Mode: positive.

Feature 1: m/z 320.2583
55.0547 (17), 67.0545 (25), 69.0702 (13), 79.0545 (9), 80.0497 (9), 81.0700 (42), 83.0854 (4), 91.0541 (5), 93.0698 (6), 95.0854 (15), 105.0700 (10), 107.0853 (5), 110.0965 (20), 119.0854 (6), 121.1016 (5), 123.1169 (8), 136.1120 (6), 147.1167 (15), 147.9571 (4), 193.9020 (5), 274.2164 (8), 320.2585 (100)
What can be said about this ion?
Fragment formulas: 110.0965 C7H12N+, 81.0700 C6H9+, 67.0545 C5H7+. The ion is C20H34NO2+. (p = 0.99). Retention time: 7.6 min.

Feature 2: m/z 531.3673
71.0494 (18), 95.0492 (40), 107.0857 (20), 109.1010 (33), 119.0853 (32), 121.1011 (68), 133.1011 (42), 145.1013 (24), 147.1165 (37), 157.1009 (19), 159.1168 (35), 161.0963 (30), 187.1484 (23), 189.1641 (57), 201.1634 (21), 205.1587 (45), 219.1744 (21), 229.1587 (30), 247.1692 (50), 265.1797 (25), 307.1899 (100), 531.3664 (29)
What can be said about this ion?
Assigned ions: 307.1899 C18H27O4+, 189.1641 C14H21+, 121.1011 C9H13+. The ion is C32H51O6+. (p = 0.94). Retention time: 8.0 min.

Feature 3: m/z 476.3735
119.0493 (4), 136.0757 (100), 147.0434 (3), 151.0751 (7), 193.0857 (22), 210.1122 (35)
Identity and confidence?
Fragments: 210.1122 C11H16NO3+, 136.0757 C8H10NO+. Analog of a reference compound (CCCCCCCCCCCCCCCCCC(=O)NC(Cc1ccc(O)cc1)C(=O)O); mass difference +28.0313, +C2H4. 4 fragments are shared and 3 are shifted. Formula C29H49NO4, [M+H]+. Most simply C2H4 more (chain two carbons longer, or two methyls), position undetermined. Retention time: 8.8 min.

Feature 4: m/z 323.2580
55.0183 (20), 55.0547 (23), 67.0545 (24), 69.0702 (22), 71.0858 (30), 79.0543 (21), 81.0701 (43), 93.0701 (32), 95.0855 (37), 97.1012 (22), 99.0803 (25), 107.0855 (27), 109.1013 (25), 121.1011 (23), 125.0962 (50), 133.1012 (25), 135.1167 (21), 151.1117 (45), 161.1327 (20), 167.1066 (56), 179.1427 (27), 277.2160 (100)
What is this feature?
Fragment formulas: 277.2160 C18H29O2+, 125.0962 C8H13O+. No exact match. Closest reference: FA 18:3;O ([M+H]+ 295.2268), shifted by +28.0313 (+C2H4). (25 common, 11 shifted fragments) That gives C20H34O3 ([M+H]+). Treat the relationship as a lead only. Retention time: 8.0 min.

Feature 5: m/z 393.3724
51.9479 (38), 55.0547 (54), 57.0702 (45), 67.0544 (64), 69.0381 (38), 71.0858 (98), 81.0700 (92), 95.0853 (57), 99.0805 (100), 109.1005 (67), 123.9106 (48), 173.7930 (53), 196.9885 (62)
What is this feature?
Peaks explained: 99.0805 C6H11O+, 71.0858 C5H11+. The ion is C26H49O2+. (p = 0.95). Retention time: 9.3 min.

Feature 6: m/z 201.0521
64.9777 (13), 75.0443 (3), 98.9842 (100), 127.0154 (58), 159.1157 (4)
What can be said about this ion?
Fragments: 127.0154 C2H8O4P+, 98.9842 H4O4P+. C5H14O6P+; most likely C5H13O6P as [M+H]+. No structure assigned. (p = 0.99). Retention time: 8.1 min.
Ranked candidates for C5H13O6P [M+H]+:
- 2,3-dihydroxypropyl ethyl hydrogen phosphate, CCOP(=O)(O)OCC(O)CO (39%)
- 1,3-dihydroxypropan-2-yl ethyl hydrogen phosphate, CCOP(=O)(O)OC(CO)CO (19%)
- something else (42%)

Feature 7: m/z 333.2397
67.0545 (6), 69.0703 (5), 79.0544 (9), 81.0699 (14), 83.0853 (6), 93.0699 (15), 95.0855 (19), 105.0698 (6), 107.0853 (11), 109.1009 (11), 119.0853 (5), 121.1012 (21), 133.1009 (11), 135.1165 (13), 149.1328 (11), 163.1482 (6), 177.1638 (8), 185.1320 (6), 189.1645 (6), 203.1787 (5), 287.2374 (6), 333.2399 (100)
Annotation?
The ion is C19H34NaO3+. This ion alone may not settle the call. (p = 0.98). Retention time: 7.9 min.

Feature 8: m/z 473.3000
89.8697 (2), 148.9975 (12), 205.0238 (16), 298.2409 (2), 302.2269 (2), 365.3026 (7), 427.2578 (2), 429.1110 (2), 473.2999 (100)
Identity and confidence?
Fragments: 205.0238 C5H11NaO5P+, 148.9975 C2H7NaO4P+. C23H47NaO6P+; most likely C23H47O6P as [M+Na]+. No structure assigned. (p = 0.94). Retention time: 8.9 min.

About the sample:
Source given for the study: environmental samples
MS platform: Q Exactive
Method: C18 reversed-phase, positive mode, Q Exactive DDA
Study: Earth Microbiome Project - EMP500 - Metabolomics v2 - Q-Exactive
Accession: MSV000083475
